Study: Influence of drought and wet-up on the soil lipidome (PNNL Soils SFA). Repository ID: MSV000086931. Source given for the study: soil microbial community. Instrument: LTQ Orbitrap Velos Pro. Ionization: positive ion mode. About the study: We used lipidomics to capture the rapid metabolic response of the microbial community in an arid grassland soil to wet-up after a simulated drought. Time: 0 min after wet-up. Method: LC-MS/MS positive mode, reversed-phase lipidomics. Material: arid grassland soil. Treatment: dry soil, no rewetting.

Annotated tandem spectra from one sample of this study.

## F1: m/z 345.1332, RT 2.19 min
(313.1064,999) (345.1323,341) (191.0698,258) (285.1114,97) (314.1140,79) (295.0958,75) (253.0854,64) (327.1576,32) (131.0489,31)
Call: The ion is C19H21O6+. Confidence 0.99.
Fragment ions: 345.1323 = C19H21O6+ precursor | 313.1064 = C18H17O5+ | 295.0958 = C18H15O4+ | 285.1114 = C17H17O4+ | 253.0854 = C16H13O3+ | 191.0698 = C11H11O3+

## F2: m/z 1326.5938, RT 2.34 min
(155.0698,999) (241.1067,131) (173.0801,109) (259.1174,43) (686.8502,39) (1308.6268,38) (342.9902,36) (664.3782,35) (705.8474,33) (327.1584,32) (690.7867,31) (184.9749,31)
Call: No confident match or formula.

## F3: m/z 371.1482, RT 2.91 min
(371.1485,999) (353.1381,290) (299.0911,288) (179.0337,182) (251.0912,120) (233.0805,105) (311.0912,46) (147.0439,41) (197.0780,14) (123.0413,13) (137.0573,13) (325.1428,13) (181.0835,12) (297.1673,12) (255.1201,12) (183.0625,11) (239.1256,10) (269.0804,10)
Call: C21H23O6+; most likely C21H22O6 as [M+H]+. No structure assigned. Confidence 0.97.
Fragment ions: 371.1485 = C21H23O6+ precursor | 353.1381 = C21H21O5+ | 325.1428 = C20H21O4+ | 311.0912 = C18H15O5+ | 299.0911 = C17H15O5+ | 251.0912 = C13H15O5+ | 233.0805 = C13H13O4+ | 179.0337 = C9H7O4+ | 147.0439 = C9H7O2+

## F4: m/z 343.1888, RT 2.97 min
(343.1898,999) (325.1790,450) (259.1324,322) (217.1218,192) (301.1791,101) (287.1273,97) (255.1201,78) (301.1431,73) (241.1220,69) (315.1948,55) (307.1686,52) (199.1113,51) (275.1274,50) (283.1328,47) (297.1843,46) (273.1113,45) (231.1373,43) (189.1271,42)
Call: The ion is C21H27O4+. Confidence 0.99.
Fragment ions: 343.1898 = C21H27O4+ precursor | 325.1790 = C21H25O3+ | 315.1948 = C20H27O3+ | 307.1686 = C21H23O2+ | 301.1791 = C19H25O3+ | 301.1431 = C18H21O4+ | 297.1843 = C20H25O2+ | 287.1273 = C17H19O4+ | 283.1328 = C18H19O3+ | 275.1274 = C16H19O4+ | 273.1113 = C16H17O4+ | 259.1324 = C16H19O3+ | 241.1220 = C16H17O2+ | 231.1373 = C15H19O2+ | 217.1218 = C14H17O2+ | 199.1113 = C14H15O+ | 189.1271 = C13H17O+

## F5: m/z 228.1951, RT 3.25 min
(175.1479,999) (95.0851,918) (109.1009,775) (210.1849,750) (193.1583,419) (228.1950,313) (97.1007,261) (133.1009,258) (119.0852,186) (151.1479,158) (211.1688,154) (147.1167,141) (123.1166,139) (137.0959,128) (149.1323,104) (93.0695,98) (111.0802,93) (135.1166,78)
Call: The ion is C13H26NO2+. Confidence 1.00.
Fragment ions: 228.1950 = C13H26NO2+ precursor | 211.1688 = C13H23O2+ | 210.1849 = C13H24NO+ | 193.1583 = C13H21O+ | 175.1479 = C13H19+ | 151.1479 = C11H19+ | 149.1323 = C11H17+ | 147.1167 = C11H15+ | 135.1166 = C10H15+ | 133.1009 = C10H13+ | 123.1166 = C9H15+ | 119.0852 = C9H11+ | 111.0802 = C7H11O+ | 109.1009 = C8H13+ | 97.1007 = C7H13+ | 95.0851 = C7H11+ | 93.0695 = C7H9+

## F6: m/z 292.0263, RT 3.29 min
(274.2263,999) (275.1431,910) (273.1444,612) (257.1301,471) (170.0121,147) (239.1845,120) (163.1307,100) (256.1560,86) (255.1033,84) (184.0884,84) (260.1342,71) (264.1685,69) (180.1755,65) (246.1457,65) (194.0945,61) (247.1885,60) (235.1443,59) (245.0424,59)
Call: No annotation.

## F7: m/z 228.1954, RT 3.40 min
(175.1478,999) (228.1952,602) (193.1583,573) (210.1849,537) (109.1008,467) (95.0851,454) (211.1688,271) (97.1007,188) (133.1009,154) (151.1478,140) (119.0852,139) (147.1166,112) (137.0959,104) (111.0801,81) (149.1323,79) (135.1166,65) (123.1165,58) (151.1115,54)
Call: The ion is C13H26NO2+. Confidence 1.00.
Fragment ions: 228.1952 = C13H26NO2+ precursor | 211.1688 = C13H23O2+ | 210.1849 = C13H24NO+ | 193.1583 = C13H21O+ | 175.1478 = C13H19+ | 151.1478 = C11H19+ | 151.1115 = C10H15O+ | 149.1323 = C11H17+ | 147.1166 = C11H15+ | 135.1166 = C10H15+ | 133.1009 = C10H13+ | 123.1165 = C9H15+ | 119.0852 = C9H11+ | 111.0801 = C7H11O+ | 109.1008 = C8H13+ | 97.1007 = C7H13+ | 95.0851 = C7H11+

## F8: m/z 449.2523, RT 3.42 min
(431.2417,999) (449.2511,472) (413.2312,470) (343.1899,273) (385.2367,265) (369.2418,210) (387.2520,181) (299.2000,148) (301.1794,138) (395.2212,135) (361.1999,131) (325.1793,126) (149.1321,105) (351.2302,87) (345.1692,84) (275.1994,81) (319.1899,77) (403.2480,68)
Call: C25H37O7+; most likely C25H36O7 as [M+H]+. No structure assigned. Confidence 0.95.
Fragment ions: 449.2511 = C25H37O7+ precursor | 431.2417 = C25H35O6+ | 413.2312 = C25H33O5+ | 403.2480 = C24H35O5+ | 395.2212 = C25H31O4+ | 387.2520 = C24H35O4+ | 385.2367 = C24H33O4+ | 369.2418 = C24H33O3+ | 361.1999 = C21H29O5+ | 351.2302 = C24H31O2+ | 345.1692 = C20H25O5+ | 343.1899 = C21H27O4+ | 319.1899 = C19H27O4+ | 301.1794 = C19H25O3+ | 299.2000 = C20H27O2+ | 275.1994 = C18H27O2+ | 149.1321 = C11H17+

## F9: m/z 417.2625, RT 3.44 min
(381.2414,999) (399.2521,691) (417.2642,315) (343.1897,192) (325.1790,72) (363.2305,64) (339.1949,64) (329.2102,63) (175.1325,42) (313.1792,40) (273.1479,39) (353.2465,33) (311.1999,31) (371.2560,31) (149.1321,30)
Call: C25H37O5+; most likely C25H36O5 as [M+H]+. No structure assigned. Confidence 0.95.
Possible structures for C25H36O5 [M+H]+ (probability): 0.31 CC(C)=CCC12CC3C(CC(C(C)(C)O)C3(C)C)(C(=O)C(C(=O)C(C)C)C1=O)C2=O | 0.03 Bipolarin D, CC(C)=CC1CC(C)C2(CCC3(C)CC4C(C(=O)CC4(C)O)C(C(=O)O)=CCC32)O1 | 0.66 other
Fragment ions: 417.2642 = C25H37O5+ precursor | 399.2521 = C25H35O4+ | 381.2414 = C25H33O3+ | 363.2305 = C25H31O2+ | 343.1897 = C21H27O4+ | 339.1949 = C22H27O3+ | 329.2102 = C21H29O3+ | 175.1325 = C9H19O3+

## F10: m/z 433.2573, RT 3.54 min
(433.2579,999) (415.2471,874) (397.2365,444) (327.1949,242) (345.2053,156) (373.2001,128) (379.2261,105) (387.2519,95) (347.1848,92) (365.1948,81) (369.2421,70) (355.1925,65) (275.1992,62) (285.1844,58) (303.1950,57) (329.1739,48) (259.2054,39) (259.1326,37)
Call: The ion is C25H37O6+. Confidence 0.99.
Fragment ions: 433.2579 = C25H37O6+ precursor | 415.2471 = C25H35O5+ | 397.2365 = C25H33O4+ | 387.2519 = C24H35O4+ | 379.2261 = C25H31O3+ | 373.2001 = C22H29O5+ | 369.2421 = C24H33O3+ | 365.1948 = C20H29O6+ | 347.1848 = C20H27O5+ | 345.2053 = C21H29O4+ | 329.1739 = C20H25O4+ | 327.1949 = C21H27O3+ | 303.1950 = C19H27O3+ | 285.1844 = C19H25O2+ | 275.1992 = C18H27O2+ | 259.2054 = C18H27O+ | 259.1326 = C16H19O3+

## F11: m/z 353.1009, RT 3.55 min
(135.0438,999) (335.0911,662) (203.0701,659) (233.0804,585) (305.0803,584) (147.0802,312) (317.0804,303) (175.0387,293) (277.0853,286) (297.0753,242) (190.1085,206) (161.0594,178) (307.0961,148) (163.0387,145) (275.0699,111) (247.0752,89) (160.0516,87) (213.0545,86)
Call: The ion is C20H17O6+. Confidence 1.00.
Fragment ions: 335.0911 = C20H15O5+ | 317.0804 = C20H13O4+ | 307.0961 = C19H15O4+ | 305.0803 = C19H13O4+ | 297.0753 = C17H13O5+ | 277.0853 = C18H13O3+ | 275.0699 = C18H11O3+ | 247.0752 = C17H11O2+ | 233.0804 = C13H13O4+ | 213.0545 = C13H9O3+ | 203.0701 = C12H11O3+ | 175.0387 = C10H7O3+ | 163.0387 = C9H7O3+ | 161.0594 = C10H9O2+ | 147.0802 = C10H11O+ | 135.0438 = C8H7O2+

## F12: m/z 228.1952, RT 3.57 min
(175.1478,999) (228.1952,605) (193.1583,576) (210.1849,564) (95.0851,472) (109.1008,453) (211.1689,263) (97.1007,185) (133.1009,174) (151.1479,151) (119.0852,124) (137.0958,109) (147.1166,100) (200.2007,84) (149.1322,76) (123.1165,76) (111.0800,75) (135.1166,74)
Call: The ion is C13H26NO2+. Class: Fatty Acyls. Confidence 1.00.
Fragment ions: 228.1952 = C13H26NO2+ precursor | 211.1689 = C13H23O2+ | 210.1849 = C13H24NO+ | 200.2007 = C12H26NO+ | 193.1583 = C13H21O+ | 175.1478 = C13H19+ | 151.1479 = C11H19+ | 149.1322 = C11H17+ | 147.1166 = C11H15+ | 135.1166 = C10H15+ | 133.1009 = C10H13+ | 123.1165 = C9H15+ | 119.0852 = C9H11+ | 111.0800 = C7H11O+ | 109.1008 = C8H13+ | 97.1007 = C7H13+ | 95.0851 = C7H11+

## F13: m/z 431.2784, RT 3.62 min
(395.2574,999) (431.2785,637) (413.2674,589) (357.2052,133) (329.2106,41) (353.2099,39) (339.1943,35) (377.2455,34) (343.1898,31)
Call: The ion is C26H39O5+. Confidence 1.00.
Fragment ions: 431.2785 = C26H39O5+ precursor | 413.2674 = C26H37O4+ | 395.2574 = C26H35O3+ | 357.2052 = C22H29O4+ | 329.2106 = C21H29O3+

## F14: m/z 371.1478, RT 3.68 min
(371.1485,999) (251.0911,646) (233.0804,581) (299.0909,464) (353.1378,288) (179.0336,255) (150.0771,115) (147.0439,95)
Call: The ion is C21H23O6+. Confidence 1.00.
Fragment ions: 371.1485 = C21H23O6+ precursor | 353.1378 = C21H21O5+ | 299.0909 = C17H15O5+ | 251.0911 = C13H15O5+ | 233.0804 = C13H13O4+ | 179.0336 = C9H7O4+ | 147.0439 = C9H7O2+

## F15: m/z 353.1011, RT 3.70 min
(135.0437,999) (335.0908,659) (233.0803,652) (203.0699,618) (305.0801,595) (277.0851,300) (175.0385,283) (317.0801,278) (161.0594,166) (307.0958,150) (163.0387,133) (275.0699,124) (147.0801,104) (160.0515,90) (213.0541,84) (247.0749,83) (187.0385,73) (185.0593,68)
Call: The ion is C20H17O6+. Confidence 1.00.
Fragment ions: 335.0908 = C20H15O5+ | 317.0801 = C20H13O4+ | 307.0958 = C19H15O4+ | 305.0801 = C19H13O4+ | 277.0851 = C18H13O3+ | 275.0699 = C18H11O3+ | 247.0749 = C17H11O2+ | 233.0803 = C13H13O4+ | 213.0541 = C13H9O3+ | 203.0699 = C12H11O3+ | 187.0385 = C11H7O3+ | 185.0593 = C12H9O2+ | 175.0385 = C10H7O3+ | 163.0387 = C9H7O3+ | 161.0594 = C10H9O2+ | 147.0801 = C10H11O+ | 135.0437 = C8H7O2+

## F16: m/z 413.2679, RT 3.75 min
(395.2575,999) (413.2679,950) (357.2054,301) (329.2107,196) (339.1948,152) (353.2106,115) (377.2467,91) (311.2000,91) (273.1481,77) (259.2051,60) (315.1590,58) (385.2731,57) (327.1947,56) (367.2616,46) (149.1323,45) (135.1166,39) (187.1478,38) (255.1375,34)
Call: The ion is C26H37O4+. Confidence 0.99.
Fragment ions: 413.2679 = C26H37O4+ precursor | 395.2575 = C26H35O3+ | 385.2731 = C25H37O3+ | 377.2467 = C26H33O2+ | 367.2616 = C25H35O2+ | 357.2054 = C22H29O4+ | 353.2106 = C23H29O3+ | 339.1948 = C22H27O3+ | 329.2107 = C21H29O3+ | 327.1947 = C21H27O3+ | 315.1590 = C19H23O4+ | 311.2000 = C21H27O2+ | 273.1481 = C17H21O3+ | 259.2051 = C18H27O+ | 149.1323 = C11H17+

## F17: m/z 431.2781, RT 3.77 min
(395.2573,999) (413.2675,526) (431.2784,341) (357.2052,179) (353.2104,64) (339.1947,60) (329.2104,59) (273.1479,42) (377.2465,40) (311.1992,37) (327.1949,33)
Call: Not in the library, but it fragments like a known compound (CC1CC2OC3(OC2C(C)(C)O)C1C1(C)CCC24CC25CCC(O)C(C)(C)C5CC=C4C1(C)C3O) offset by -56.0626 = -C4H8. Ion C26H39O5+, neutral C26H38O5. Treat the relationship as a lead only.
Fragment ions: 431.2784 = C26H39O5+ precursor | 413.2675 = C26H37O4+ | 395.2573 = C26H35O3+ | 377.2465 = C26H33O2+

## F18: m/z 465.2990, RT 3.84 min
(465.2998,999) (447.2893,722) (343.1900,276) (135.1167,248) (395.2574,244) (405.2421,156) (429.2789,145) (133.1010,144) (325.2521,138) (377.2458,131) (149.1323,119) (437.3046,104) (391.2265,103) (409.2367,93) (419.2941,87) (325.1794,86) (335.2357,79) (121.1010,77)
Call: The ion is C30H41O4+. Confidence 0.92.
Fragment ions: 465.2998 = C30H41O4+ precursor | 447.2893 = C30H39O3+ | 437.3046 = C29H41O3+ | 429.2789 = C30H37O2+ | 419.2941 = C29H39O2+ | 409.2367 = C26H33O4+ | 405.2421 = C27H33O3+ | 395.2574 = C26H35O3+ | 391.2265 = C26H31O3+ | 377.2458 = C26H33O2+ | 343.1900 = C21H27O4+ | 335.2357 = C24H31O+ | 325.2521 = C23H33O+ | 325.1794 = C21H25O3+ | 149.1323 = C11H17+ | 135.1167 = C10H15+ | 133.1010 = C10H13+ | 121.1010 = C9H13+

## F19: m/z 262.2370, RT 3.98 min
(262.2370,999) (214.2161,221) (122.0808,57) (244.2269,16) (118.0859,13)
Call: C14H32NO3+; most likely C14H31NO3 as [M+H]+. No structure assigned. Confidence 0.83.
Possible structures for C14H31NO3 [M+H]+ (probability): 0.49 N,N-bis(2-hydroxyethyl)decan-1-amine oxide, CCCCCCCCCC[N+]([O-])(CCO)CCO | 0.51 other
Fragment ions: 262.2370 = C14H32NO3+ precursor | 244.2269 = C14H30NO2+ | 214.2161 = C13H28NO+ | 122.0808 = C4H12NO3+ | 118.0859 = C5H12NO2+

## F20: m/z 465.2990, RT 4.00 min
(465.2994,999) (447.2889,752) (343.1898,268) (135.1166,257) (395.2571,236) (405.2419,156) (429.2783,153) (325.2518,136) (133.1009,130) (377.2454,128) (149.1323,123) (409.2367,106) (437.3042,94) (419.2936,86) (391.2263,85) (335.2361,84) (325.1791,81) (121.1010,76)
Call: The ion is C30H41O4+. Confidence 0.92.
Fragment ions: 465.2994 = C30H41O4+ precursor | 447.2889 = C30H39O3+ | 437.3042 = C29H41O3+ | 429.2783 = C30H37O2+ | 419.2936 = C29H39O2+ | 409.2367 = C26H33O4+ | 405.2419 = C27H33O3+ | 395.2571 = C26H35O3+ | 391.2263 = C26H31O3+ | 377.2454 = C26H33O2+ | 343.1898 = C21H27O4+ | 335.2361 = C24H31O+ | 325.2518 = C23H33O+ | 325.1791 = C21H25O3+ | 149.1323 = C11H17+ | 135.1166 = C10H15+ | 133.1009 = C10H13+ | 121.1010 = C9H13+
